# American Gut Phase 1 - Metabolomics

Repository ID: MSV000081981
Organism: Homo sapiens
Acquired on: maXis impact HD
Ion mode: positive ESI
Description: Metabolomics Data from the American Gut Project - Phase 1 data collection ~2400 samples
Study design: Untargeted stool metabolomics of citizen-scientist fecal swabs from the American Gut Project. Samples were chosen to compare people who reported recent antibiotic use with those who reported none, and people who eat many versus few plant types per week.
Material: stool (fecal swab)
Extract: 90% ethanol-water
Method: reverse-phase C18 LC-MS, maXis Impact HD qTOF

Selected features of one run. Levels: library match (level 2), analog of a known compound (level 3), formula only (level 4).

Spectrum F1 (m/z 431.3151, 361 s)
strong (>30%): 253.1938 [C19H25+] 271.2050 [C19H27O+] 413.3043 [C27H41O3+] 431.3149 [precursor]
medium (5-30%): 133.1010 [C10H13+] 147.1158 [C11H15+] 157.1001 [C12H13+] 159.1149 [C12H15+] 254.1978 269.1867 [C19H25O+] 272.2075 355.2646 414.3068 429.2994
Best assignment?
Likely formula C27H42O4 ([M+H]+, ion C27H43O4+). Estimated probability 0.97.

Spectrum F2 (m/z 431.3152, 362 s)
strong (>30%): 271.2049 [C19H27O+] 413.3023 [C27H41O3+] 431.3152 [precursor]
medium (5-30%): 157.0992 253.1940 [C19H25+] 254.1969 272.2072 355.2594 [C24H35O2+] 414.3057 429.2989
weak (<5%): 147.1154 [C11H15+] 159.1158 [C12H15+] 273.2221 415.3183
What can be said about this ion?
Likely formula C27H42O4 ([M+H]+, ion C27H43O4+). Estimated probability 0.96.

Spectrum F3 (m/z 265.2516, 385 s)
strong (>30%): 247.2414 [C18H31+] 265.2508 [precursor]
medium (5-30%): 79.0540 [C6H7+] 81.0685 [C6H9+] 83.0856 [C6H11+] 95.0854 [C7H11+] 109.1009 [C8H13+] 111.1151 [C8H15+] 121.0997 [C9H13+] 135.1163 [C10H15+] 149.1320 [C11H17+] 163.1452 191.1776 [C14H23+] 248.2456
Annotation?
Ion formula C18H33O+; adduct and structure open. Estimated probability 1.00.

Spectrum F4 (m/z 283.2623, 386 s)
strong (>30%): 83.0851 [C6H11+] 85.1009 [C6H13+] 97.1007 [C7H13+] 135.1162 [C10H15+] 139.1106 [C9H15O+] 149.1320 [C11H17+] 153.1267 [C10H17O+] 167.1423 [C11H19O+] 247.2413 [C18H31+] 265.2510 [C18H33O+]
medium (5-30%): 125.0952 [C8H13O+] 163.1464 181.1584 [C12H21O+] 283.2622 [precursor]
Identity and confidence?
Ion formula C18H35O2+; adduct and structure open. Estimated probability 1.00.

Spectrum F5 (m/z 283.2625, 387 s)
strong (>30%): 85.1006 [C6H13+] 97.1005 [C7H13+] 153.1267 [C10H17O+] 163.1470 247.2417 [C18H31+] 265.2520 [C18H33O+]
medium (5-30%): 83.0853 [C6H11+] 95.0852 [C7H11+] 97.0641 [C6H9O+] 121.1005 [C9H13+] 125.0957 [C8H13O+] 139.1107 [C9H15O+] 149.1311 [C11H17+] 167.1423 [C11H19O+]
Identity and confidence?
Ion formula C18H35O2+; adduct and structure open. Estimated probability 1.00.

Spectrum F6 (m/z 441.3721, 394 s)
strong (>30%): 423.3620 [C30H47O+] 441.3718 [precursor]
medium (5-30%): 95.0853 [C7H11+] 161.1319 [C12H17+] 163.1473 [C12H19+] 175.1476 [C13H19+] 177.1622 [C13H21+] 203.1782 [C15H23+] 207.1728 [C14H23O+] 215.1790 [C16H23+] 221.1893 [C15H25O+] 233.1891 [C16H25O+] 247.2042 [C17H27O+] 424.3652
Best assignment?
Ion formula C30H49O2+; adduct and structure open. Estimated probability 1.00.

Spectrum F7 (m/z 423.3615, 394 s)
strong (>30%): 423.3599 [precursor]
medium (5-30%): 109.1009 [C8H13+] 147.1161 [C11H15+] 149.1311 [C11H17+] 161.1307 [C12H17+] 189.1666 201.1627 [C15H21+] 203.1792 [C15H23+] 215.1749 217.1944 [C16H25+] 269.2218 295.2379 407.3394 421.2546
Annotation?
Ion formula C30H47O+; adduct and structure open. Estimated probability 0.92.

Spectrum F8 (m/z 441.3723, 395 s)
strong (>30%): 423.3617 [C30H47O+] 441.3719 [precursor]
medium (5-30%): 135.1156 [C10H15+] 163.1478 [C12H19+] 175.1475 [C13H19+] 177.1618 [C13H21+] 203.1786 [C15H23+] 215.1784 [C16H23+] 217.1941 [C16H25+] 221.1888 [C15H25O+] 229.1953 [C17H25+] 233.1894 [C16H25O+] 247.2040 [C17H27O+] 424.3648
Identity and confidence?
Ion formula C30H49O2+; adduct and structure open. Estimated probability 1.00.

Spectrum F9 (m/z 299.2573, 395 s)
strong (>30%): 141.1267 [C9H17O+] 299.2574 [precursor]
medium (5-30%): 81.0703 [C6H9+] 83.0853 [C6H11+] 95.0849 [C7H11+] 97.1010 [C7H13+] 109.1003 [C8H13+] 111.1157 [C8H15+] 123.1170 [C9H15+] 245.2293 253.2504 [C17H33O+] 263.2340 [C18H31O+] 281.2477 [C18H33O2+]
weak (<5%): 165.1619 [C12H21+]
What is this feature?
Ion formula C18H35O3+; adduct and structure open. Estimated probability 1.00.

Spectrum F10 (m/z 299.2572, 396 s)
strong (>30%): 299.2571 [precursor]
medium (5-30%): 81.0697 [C6H9+] 83.0853 [C6H11+] 95.0850 [C7H11+] 97.1003 [C7H13+] 109.1012 [C8H13+] 111.1159 [C8H15+] 123.1160 [C9H15+] 125.1321 [C9H17+] 141.1267 [C9H17O+] 245.2251 [C18H29+] 253.2513 [C17H33O+] 263.2361 [C18H31O+] 281.2469 [C18H33O2+]
Annotation?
Ion formula C18H35O3+; adduct and structure open. Class: Fatty Acyls. Estimated probability 1.00.

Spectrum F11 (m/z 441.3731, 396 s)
strong (>30%): 163.1463 [C12H19+] 423.3602 [C30H47O+] 441.3714 [precursor]
medium (5-30%): 95.0852 [C7H11+] 109.0990 121.1004 [C9H13+] 161.1316 [C12H17+] 175.1486 177.1637 [C13H21+] 203.1776 [C15H23+] 215.1777 [C16H23+] 221.1900 [C15H25O+] 247.2052 [C17H27O+] 424.3628
Identity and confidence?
Ion formula C30H49O2+; adduct and structure open. Estimated probability 1.00.

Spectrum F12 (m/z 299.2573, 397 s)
strong (>30%): 141.1264 [C9H17O+] 299.2579 [precursor]
medium (5-30%): 81.0698 [C6H9+] 83.0848 [C6H11+] 95.0850 [C7H11+] 97.1006 [C7H13+] 109.1012 [C8H13+] 111.1157 [C8H15+] 123.1161 [C9H15+] 125.1326 [C9H17+] 245.2255 [C18H29+] 253.2518 [C17H33O+] 263.2360 [C18H31O+] 281.2472 [C18H33O2+]
Best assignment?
Ion formula C18H35O3+; adduct and structure open. Estimated probability 1.00.

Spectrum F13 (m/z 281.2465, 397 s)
strong (>30%): 81.0689 [C6H9+] 83.0848 [C6H11+] 141.1263 [C9H17O+]
medium (5-30%): 95.0850 [C7H11+] 97.1006 [C7H13+] 109.1006 [C8H13+] 111.1164 [C8H15+] 123.1166 [C9H15+] 169.1579 [C11H21O+] 245.2260 [C18H29+] 253.2519 [C17H33O+] 254.2571 263.2381 281.2477 [precursor]
Annotation?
Ion formula C18H33O2+; adduct and structure open. Estimated probability 1.00.

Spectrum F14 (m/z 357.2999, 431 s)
strong (>30%): 109.1008 [C8H13+] 247.2376 265.2517 [C18H33O+] 339.2853 [C21H39O3+]
medium (5-30%): 83.0870 95.0840 [C7H11+] 111.1143 121.1000 [C9H13+] 123.1176 135.1151 [C10H15+] 149.1289 266.2584 338.3406 340.2957
What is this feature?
Likely formula C21H40O4 ([M+H]+, ion C21H41O4+). Class: Glycerolipids. Estimated probability 0.96.

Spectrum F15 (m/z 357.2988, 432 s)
strong (>30%): 95.0845 [C7H11+] 247.2403 [C18H31+] 265.2512 [C18H33O+] 339.2906
medium (5-30%): 81.0702 [C6H9+] 83.0859 [C6H11+] 109.1010 [C8H13+] 111.1161 [C8H15+] 125.0970 149.1340 151.1473 [C11H19+] 266.2542 283.2618 [C18H35O2+] 357.2965 [precursor]
What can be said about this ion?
Likely formula C21H40O4 ([M+H]+, ion C21H41O4+). Estimated probability 0.96.

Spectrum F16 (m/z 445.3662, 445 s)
strong (>30%): 165.0898 [C10H13O2+] 427.3557 [C29H47O2+]
medium (5-30%): 83.0842 [C6H11+] 125.1356 166.0987 [C10H14O2+•] 177.0869 187.1468 [C14H19+] 203.1069 [C13H15O2+] 203.1438 283.2546 428.3603 429.3624 443.3422 445.3682 [precursor]
Annotation?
Ion formula C29H49O3+; adduct and structure open. Class: Prenol lipids. Estimated probability 0.98.

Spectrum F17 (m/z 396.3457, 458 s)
strong (>30%): 132.1004 [C6H14NO2+]
medium (5-30%): 86.0973 129.0556 149.1347 151.1538 165.1058 201.1736 249.2534 278.2111 293.1941 350.3358 351.8445 378.3325 [C24H44NO2+] 396.3506
Which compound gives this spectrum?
Likely formula C24H45NO3 ([M+H]+, ion C24H46NO3+). Class: Carboxylic acids and derivatives. Estimated probability 0.97.

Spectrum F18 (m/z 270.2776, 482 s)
strong (>30%): 270.2784 [precursor]
medium (5-30%): 84.0812 [C5H10N+] 85.1016 [C6H13+] 123.1171 [C9H15+]
weak (<5%): 112.1093 214.0943 252.2663 [C17H34N+]
What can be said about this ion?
Ion formula C17H36NO+; adduct and structure open. Estimated probability 0.98.

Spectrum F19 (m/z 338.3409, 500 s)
strong (>30%): 338.3411 [precursor]
medium (5-30%): 97.1004 [C7H13+] 303.3048 [C22H39+] 321.3151 [C22H41O+]
weak (<5%): 81.0694 [C6H9+] 83.0851 [C6H11+] 95.0852 [C7H11+] 100.0753 [C5H10NO+] 107.0853 [C8H11+] 109.1012 [C8H13+] 121.0996 [C9H13+] 135.1157 [C10H15+] 254.2461 [C16H32NO+] 322.3152
Identity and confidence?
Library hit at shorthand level: FA 22:1 amide | C22H43NO | [M+H]+.

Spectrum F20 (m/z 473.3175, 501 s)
strong (>30%): 249.0665 [C13H14O3P+] 305.1300 [C17H22O3P+] 361.1920 [C21H30O3P+] 417.2538 [C25H38O3P+] 473.3175 [precursor]
medium (5-30%): 250.0684 306.1305 362.1948 418.2592
weak (<5%): 173.0354 251.0742 363.1988 471.3378
Annotation?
Likely formula C29H45O3P ([M+H]+, ion C29H46O3P+). Class: Benzene and substituted derivatives. Estimated probability 0.94.
Chance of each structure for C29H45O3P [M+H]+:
  0.25 CC(C)(C)c1ccc(OP(C)(=O)Oc2ccc(C(C)(C)C)cc2C(C)(C)C)c(C(C)(C)C)c1
  0.14 bis(2,4-ditert-butylphenyl) methyl phosphite, COP(Oc1ccc(C(C)(C)C)cc1C(C)(C)C)Oc1ccc(C(C)(C)C)cc1C(C)(C)C
  0.11 Cc1cc(C(C)(C)C)c(OP(O)Oc2ccc(C(C)(C)C)cc2C(C)(C)C)c(C(C)(C)C)c1
  0.50 not listed

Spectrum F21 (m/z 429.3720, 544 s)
strong (>30%): 165.0909 [C10H13O2+] 429.3706 [precursor]
medium (5-30%): 137.0946 [C9H13O+] 149.0978 151.1084 163.1111 [C11H15O+] 166.0949 191.1072 201.1294 275.1966 411.3647 427.3023
weak (<5%): 139.0765 215.1376
Which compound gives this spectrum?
Ion formula C29H49O2+; adduct and structure open. Estimated probability 0.99.

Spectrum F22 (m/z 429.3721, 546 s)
strong (>30%): 165.0898 [C10H13O2+] 429.3728 [precursor]
medium (5-30%): 177.0879 191.1068 [C12H15O2+] 205.1206 [C13H17O2+] 219.1392 427.2989
weak (<5%): 139.0728 149.0960 [C10H13O+] 159.1155 [C12H15+] 163.1080 166.0942 167.0709 175.1075
What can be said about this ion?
Ion formula C29H49O2+; adduct and structure open. Estimated probability 0.99.

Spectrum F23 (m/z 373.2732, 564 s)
strong (>30%): 355.2639 [C24H35O2+] 373.2734 [precursor]
medium (5-30%): 81.0698 [C6H9+] 145.1008 [C11H13+] 159.1126 183.1186 239.1719 254.2014 [C19H26+•] 255.2072 273.1828 [C18H25O2+] 319.2487 337.2519 [C24H33O+] 356.2759 357.2659
Identity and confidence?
Ion formula C24H37O3+; adduct and structure open. Estimated probability 0.99.

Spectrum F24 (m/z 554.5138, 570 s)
strong (>30%): 264.2671 [C18H34N+] 536.5031 [C34H66NO3+]
medium (5-30%): 124.0874 252.2696 253.2683 265.2709 267.1740 282.2801 283.2787 284.2808 518.4899 [C34H64NO2+] 520.5082 537.5135 538.5161
Which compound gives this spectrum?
Likely formula C34H67NO4 ([M+H]+, ion C34H68NO4+). Estimated probability 0.95.

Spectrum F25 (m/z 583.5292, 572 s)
strong (>30%): 265.2531 [C18H33O+] 283.2620 [C18H35O2+]
medium (5-30%): 247.2435 266.2570 284.2654 285.2628 299.2572 [C18H35O3+] 306.2777 529.5001 547.5096 [C36H67O3+]
weak (<5%): 135.1190 157.1217 [C9H17O2+] 185.1495 581.4274
What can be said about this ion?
Likely formula C36H70O5 ([M+H]+, ion C36H71O5+). Estimated probability 0.96.
Chance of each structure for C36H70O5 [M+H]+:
  0.13 12-(12-hydroxyoctadecanoyloxy)octadecanoic acid, CCCCCCC(O)CCCCCCCCCCC(=O)OC(CCCCCC)CCCCCCCCCCC(=O)O
  0.06 12-(7-hydroxyoctadecanoyloxy)octadecanoic acid, CCCCCCCCCCCC(O)CCCCCC(=O)OC(CCCCCC)CCCCCCCCCCC(=O)O
  0.81 not listed

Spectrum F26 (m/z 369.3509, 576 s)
strong (>30%): 369.3510 [precursor]
medium (5-30%): 81.0691 [C6H9+] 97.1018 [C7H13+] 109.0998 [C8H13+] 111.1170 [C8H15+] 119.0850 [C9H11+] 133.0984 135.1163 [C10H15+] 147.1161 [C11H15+] 161.1329 175.1466 [C13H19+] 229.1981 233.2262 [C17H29+] 243.2116
What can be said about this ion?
Ion formula C27H45+; adduct and structure open. May be an in-source fragment. Estimated probability 1.00.

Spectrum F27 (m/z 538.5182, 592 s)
strong (>30%): 264.2687 [C18H34N+] 520.5094 [C34H66NO2+]
medium (5-30%): 252.2697 265.2688 282.2796 [C18H36NO+] 502.4916 521.5077
weak (<5%): 253.2736 283.2813 503.4891 518.5034 521.4563 522.5107 523.5208
What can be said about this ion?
Lipid: Cer 18:1;O2/16:0 (C34H67NO3, [M+H]+).

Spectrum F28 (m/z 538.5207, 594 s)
strong (>30%): 264.2679 [C18H34N+] 520.5104
medium (5-30%): 252.2697 265.2711 282.2803 283.2799 502.4938 [C34H64NO+] 521.5089 522.5103
weak (<5%): 84.0637 491.4860 503.4989 520.1099 523.4902
Annotation?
[M+H]+ of Cer 18:1;O2/16:0, C34H67NO3 (rule-based lipid annotation).

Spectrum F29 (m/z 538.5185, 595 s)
strong (>30%): 264.2652 520.5115 521.5113
medium (5-30%): 101.0714 203.1103 252.2672 [C17H34N+] 265.2719 282.2777 [C18H36NO+] 283.2875 502.5059
weak (<5%): 263.9742 502.7800 503.5009 536.5868
Annotation?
Level 3: Cer 18:1;O2/16:0 | C34H67NO3 | [M+H]+.
